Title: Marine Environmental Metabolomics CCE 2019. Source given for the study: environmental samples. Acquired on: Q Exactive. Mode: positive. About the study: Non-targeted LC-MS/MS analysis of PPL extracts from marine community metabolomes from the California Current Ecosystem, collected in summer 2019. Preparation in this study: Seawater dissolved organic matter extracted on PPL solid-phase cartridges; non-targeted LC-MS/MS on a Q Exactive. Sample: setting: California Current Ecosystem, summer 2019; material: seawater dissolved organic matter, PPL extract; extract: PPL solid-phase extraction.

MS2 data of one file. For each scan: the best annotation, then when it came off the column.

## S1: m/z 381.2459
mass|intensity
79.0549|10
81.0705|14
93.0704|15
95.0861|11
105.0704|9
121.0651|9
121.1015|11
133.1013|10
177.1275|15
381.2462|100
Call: Precursor ion composition C22H37O3S+; no structure assigned. Elutes at 8.2 min.

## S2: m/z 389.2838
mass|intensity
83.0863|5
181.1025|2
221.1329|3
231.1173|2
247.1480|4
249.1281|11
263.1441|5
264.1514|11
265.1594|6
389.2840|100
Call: Best ion formula, uncertain: C28H37O+. (p = 0.88). Elutes at 12.4 min.

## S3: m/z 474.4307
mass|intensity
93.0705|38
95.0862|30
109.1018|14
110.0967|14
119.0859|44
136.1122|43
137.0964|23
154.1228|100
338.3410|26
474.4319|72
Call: Best ion formula, uncertain: C31H56NO2+. (p = 0.82). Elutes at 12.9 min.

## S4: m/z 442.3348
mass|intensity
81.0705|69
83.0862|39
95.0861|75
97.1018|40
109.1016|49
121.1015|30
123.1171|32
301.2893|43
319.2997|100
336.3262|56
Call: Fragment formulas: 319.2997 C22H39O+, 95.0861 C7H11+, 81.0705 C6H9+. Level 4: C25H47NO3S | [M+H]+. Elutes at 11.3 min.

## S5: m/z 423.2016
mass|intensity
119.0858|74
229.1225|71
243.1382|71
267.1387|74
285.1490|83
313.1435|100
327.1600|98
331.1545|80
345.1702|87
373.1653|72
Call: Main product ions: 345.1702 C20H25O5+, 327.1600 C20H23O4+, 313.1435 C19H21O4+, 285.1490 C18H21O3+. C22H31O8+; most likely C22H30O8 as [M+H]+. No structure assigned. (p = 0.91). Elutes at 7.7 min.

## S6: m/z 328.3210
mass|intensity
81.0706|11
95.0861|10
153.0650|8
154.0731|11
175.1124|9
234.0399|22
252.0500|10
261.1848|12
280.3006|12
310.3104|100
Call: Main product ions: 310.3104 C20H40NO+, 280.3006 C19H38N+, 95.0861 C7H11+, 81.0706 C6H9+. The ion is C20H42NO2+. (p = 0.99). Elutes at 10.2 min.

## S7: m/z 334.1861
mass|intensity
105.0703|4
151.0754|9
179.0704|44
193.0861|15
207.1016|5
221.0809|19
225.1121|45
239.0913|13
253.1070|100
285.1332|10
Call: C15H28NO7+; most likely C15H24O7 as [M+NH4]+. No structure assigned. (p = 0.97). Elutes at 7.2 min.

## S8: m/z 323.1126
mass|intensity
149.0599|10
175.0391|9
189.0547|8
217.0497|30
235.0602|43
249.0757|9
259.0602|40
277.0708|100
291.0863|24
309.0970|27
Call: The ion is C16H19O7+. (p = 1.00). Elutes at 6.3 min.

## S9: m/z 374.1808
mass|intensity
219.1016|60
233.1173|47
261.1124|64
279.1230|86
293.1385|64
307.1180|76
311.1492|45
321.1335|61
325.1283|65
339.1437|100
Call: C17H28NO8+; most likely C17H24O8 as [M+NH4]+. No structure assigned. (p = 0.96). Elutes at 5.9 min.

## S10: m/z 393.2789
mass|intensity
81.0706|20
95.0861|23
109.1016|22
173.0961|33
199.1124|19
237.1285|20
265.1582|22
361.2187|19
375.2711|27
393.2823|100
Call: The ion is C27H37O2+. (p = 0.97). Elutes at 11.0 min.

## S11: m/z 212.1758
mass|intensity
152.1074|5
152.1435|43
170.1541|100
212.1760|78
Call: Main product ions: 170.1541 C10H20NO+, 152.1435 C10H18N+, 152.1074 C9H14NO+. C11H22N3O+; most likely C11H21N3O as [M+H]+. No structure assigned. (p = 0.82). Elutes at 5.5 min.

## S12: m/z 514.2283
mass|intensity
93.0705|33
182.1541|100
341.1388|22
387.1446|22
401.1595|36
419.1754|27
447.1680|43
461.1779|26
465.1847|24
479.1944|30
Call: Fragment formulas: 401.1595 C22H25O7+, 182.1541 C11H20NO+. The ion is C24H36NO11+. (p = 0.93). Elutes at 6.4 min.

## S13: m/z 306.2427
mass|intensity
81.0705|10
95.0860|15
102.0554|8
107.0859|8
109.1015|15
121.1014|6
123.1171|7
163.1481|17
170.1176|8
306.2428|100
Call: Assigned ions: 170.1176 C9H16NO2+, 163.1481 C12H19+, 109.1015 C8H13+, 107.0859 C8H11+, 95.0860 C7H11+, 81.0705 C6H9+. The ion is C19H32NO2+. (p = 0.99). Elutes at 6.5 min.

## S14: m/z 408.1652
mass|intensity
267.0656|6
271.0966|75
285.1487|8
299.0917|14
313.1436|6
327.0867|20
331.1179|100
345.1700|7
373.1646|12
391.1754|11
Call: Main product ions: 331.1179 C18H19O6+, 327.0867 C18H15O6+, 313.1436 C19H21O4+, 299.0917 C17H15O5+, 285.1487 C18H21O3+, 271.0966 C16H15O4+. C20H26NO8+; most likely C20H22O8 as [M+NH4]+. No structure assigned. (p = 0.94). Elutes at 7.8 min.

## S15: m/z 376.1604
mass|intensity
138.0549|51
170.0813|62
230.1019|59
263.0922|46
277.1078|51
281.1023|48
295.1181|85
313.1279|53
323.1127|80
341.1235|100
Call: The ion is C16H26NO9+. (p = 1.00). Elutes at 3.9 min.

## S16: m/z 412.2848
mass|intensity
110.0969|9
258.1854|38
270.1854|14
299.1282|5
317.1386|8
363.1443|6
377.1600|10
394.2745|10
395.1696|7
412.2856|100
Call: The ion is C26H38NO3+. (p = 0.97). Elutes at 6.7 min.

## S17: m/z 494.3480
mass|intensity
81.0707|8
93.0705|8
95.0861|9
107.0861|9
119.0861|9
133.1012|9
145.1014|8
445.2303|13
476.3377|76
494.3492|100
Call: Assigned ions: 476.3377 C28H46NO5+, 133.1012 C10H13+. The ion is C28H48NO6+. (p = 0.91). Elutes at 9.7 min.

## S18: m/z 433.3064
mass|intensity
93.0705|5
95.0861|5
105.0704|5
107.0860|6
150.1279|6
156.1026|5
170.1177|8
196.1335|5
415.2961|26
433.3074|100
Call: Main product ions: 415.2961 C25H39N2O3+, 170.1177 C9H16NO2+, 150.1279 C10H16N+, 107.0860 C8H11+. The ion is C25H41N2O4+. (p = 0.99). Elutes at 5.8 min.

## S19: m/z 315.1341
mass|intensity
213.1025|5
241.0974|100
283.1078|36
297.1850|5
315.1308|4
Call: Main product ions: 283.1078 C16H15N2O3+, 241.0974 C14H13N2O2+. C17H19N2O4+; most likely C17H18N2O4 as [M+H]+. No structure assigned. (p = 0.92). Elutes at 9.1 min.

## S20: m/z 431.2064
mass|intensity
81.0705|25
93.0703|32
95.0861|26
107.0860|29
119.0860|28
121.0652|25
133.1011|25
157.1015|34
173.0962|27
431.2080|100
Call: Assigned ions: 157.1015 C12H13+, 119.0860 C9H11+, 107.0860 C8H11+, 93.0703 C7H9+. The ion is C24H31O7+. (p = 0.97). Elutes at 9.3 min.
Ranked candidates for C24H30O7 [M+H]+: COC(=O)C1CC23OC2C(=O)CCC3(C)C23OC2CC2(C)C(CCC24CCC(=O)O4)C13: 0.07 | COC(=O)C1C(O)C2=CC(=O)CCC2(C)C23OC2CC2(C)C(CCC24CCC(=O)O4)C13: 0.04 | COC(=O)C1CC2=CC(=O)CCC2(C)C23OC2CC2(C)C(CCC24CC(O)C(=O)O4)C13: 0.03 | not listed: 0.86

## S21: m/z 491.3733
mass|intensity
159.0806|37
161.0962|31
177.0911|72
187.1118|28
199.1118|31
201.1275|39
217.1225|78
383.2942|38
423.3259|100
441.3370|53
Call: Fragment formulas: 423.3259 C29H43O2+, 217.1225 C14H17O2+, 177.0911 C11H13O2+. The ion is C30H51O5+. (p = 0.98). Elutes at 10.5 min.

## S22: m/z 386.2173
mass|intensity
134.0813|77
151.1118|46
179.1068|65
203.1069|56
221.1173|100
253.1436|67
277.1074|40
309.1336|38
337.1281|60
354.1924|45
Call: Best ion formula, uncertain: C19H32NO7+. (p = 0.83). Elutes at 8.0 min.

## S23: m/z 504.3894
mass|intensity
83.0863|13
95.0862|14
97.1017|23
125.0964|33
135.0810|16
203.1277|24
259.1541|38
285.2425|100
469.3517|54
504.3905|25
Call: Best ion formula, uncertain: C27H54NO7+. Elutes at 11.4 min.

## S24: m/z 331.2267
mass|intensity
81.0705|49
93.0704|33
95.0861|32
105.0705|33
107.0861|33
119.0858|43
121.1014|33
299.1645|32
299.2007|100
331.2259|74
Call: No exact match. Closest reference: FA 20:4;O ([M+H-H2O]+ 303.2319), shifted by +27.9949 (+CO). Ion formula C21H31O3+. The scaffold is a hypothesis. Elutes at 10.7 min.

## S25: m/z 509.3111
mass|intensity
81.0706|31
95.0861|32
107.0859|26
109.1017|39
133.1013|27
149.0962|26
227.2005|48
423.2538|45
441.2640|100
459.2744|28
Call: C28H45O8+; most likely C28H44O8 as [M+H]+. No structure assigned. (p = 0.85). Elutes at 10.6 min.
